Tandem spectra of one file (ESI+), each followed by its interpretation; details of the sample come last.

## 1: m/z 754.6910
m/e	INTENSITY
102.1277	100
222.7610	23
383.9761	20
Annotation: The ion is C46H92NO6+. (p = 0.92). Observed at 19.0 min. Energy setting: 23.

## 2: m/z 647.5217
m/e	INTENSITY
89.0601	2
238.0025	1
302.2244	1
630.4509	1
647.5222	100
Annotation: Ion formula probably C38H72NaO6+. Observed at 19.0 min. Energy setting: 23.
Fragment ions: m/z 302.2244 C20H30O2+•; m/z 647.5222 C38H72NaO6+ precursor

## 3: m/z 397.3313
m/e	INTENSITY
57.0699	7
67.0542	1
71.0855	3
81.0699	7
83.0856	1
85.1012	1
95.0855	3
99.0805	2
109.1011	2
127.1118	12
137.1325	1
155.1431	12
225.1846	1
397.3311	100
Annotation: The ion is C24H45O4+. Likely class: Fatty Acyls. Possibly formed in the source. (p = 0.99). Observed at 19.1 min. Energy setting: 23.
Fragment ions: m/z 57.0699 C4H9+; m/z 67.0542 C5H7+; m/z 71.0855 C5H11+; m/z 81.0699 C6H9+; m/z 83.0856 C6H11+; m/z 85.1012 C6H13+; m/z 95.0855 C7H11+; m/z 99.0805 C6H11O+; m/z 109.1011 C8H13+; m/z 127.1118 C8H15O+; m/z 137.1325 C10H17+; m/z 155.1431 C10H19O+; m/z 225.1846 C14H25O2+; m/z 397.3311 C24H45O4+ precursor

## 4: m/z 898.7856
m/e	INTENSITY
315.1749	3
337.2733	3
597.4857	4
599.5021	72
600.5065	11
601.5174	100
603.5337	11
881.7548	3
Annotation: triacylglycerol; TG 54:5; C57H100O6; [M+NH4]+. Observed at 19.1 min. Energy setting: 23.
Fragment ions: m/z 599.5021 C39H67O4+; m/z 601.5174 C39H69O4+; m/z 603.5337 C39H71O4+

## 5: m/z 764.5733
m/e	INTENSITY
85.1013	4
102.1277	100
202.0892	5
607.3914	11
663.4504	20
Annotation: No annotation. Observed at 19.1 min. Energy setting: 23.

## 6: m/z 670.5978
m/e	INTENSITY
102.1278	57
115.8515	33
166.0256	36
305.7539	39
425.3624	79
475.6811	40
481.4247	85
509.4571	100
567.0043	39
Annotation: The ion is C40H80NO6+. Likely class: Glycerolipids. (p = 0.93). Observed at 19.1 min. Energy setting: 23.
Fragment ions: m/z 425.3624 C26H49O4+; m/z 481.4247 C30H57O4+; m/z 509.4571 C32H61O4+

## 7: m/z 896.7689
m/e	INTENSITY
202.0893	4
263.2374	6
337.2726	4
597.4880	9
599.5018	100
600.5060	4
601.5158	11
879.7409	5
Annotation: triacylglycerol; TG 54:6; C57H98O6; [M+NH4]+. Observed at 19.1 min. Energy setting: 23.
Fragment ions: m/z 263.2374 C18H31O+; m/z 597.4880 C39H65O4+; m/z 599.5018 C39H67O4+; m/z 879.7409 C57H99O6+ (loss of NH3)

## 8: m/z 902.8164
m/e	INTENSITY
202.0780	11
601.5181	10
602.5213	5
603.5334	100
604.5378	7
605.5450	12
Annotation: [M+NH4]+ of TG 54:3, C57H104O6 (rule-based lipid annotation). Observed at 19.1 min. Energy setting: 23.
Fragment ions: m/z 202.0780 C16H10+•; m/z 601.5181 C39H69O4+; m/z 603.5334 C39H71O4+

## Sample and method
Organism: Homo sapiens
Mass spectrometer: Thermo Orbitrap Exploris 240
Preparation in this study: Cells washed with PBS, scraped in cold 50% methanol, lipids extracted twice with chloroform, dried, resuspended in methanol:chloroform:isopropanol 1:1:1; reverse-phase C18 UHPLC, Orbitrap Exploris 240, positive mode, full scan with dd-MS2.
Sample: treatment: HCMV infection (TB40/E-GFP); material: cultured fibroblast cells; time: 48 hours post infection; strain: HFF-hTERT fibroblasts
Study: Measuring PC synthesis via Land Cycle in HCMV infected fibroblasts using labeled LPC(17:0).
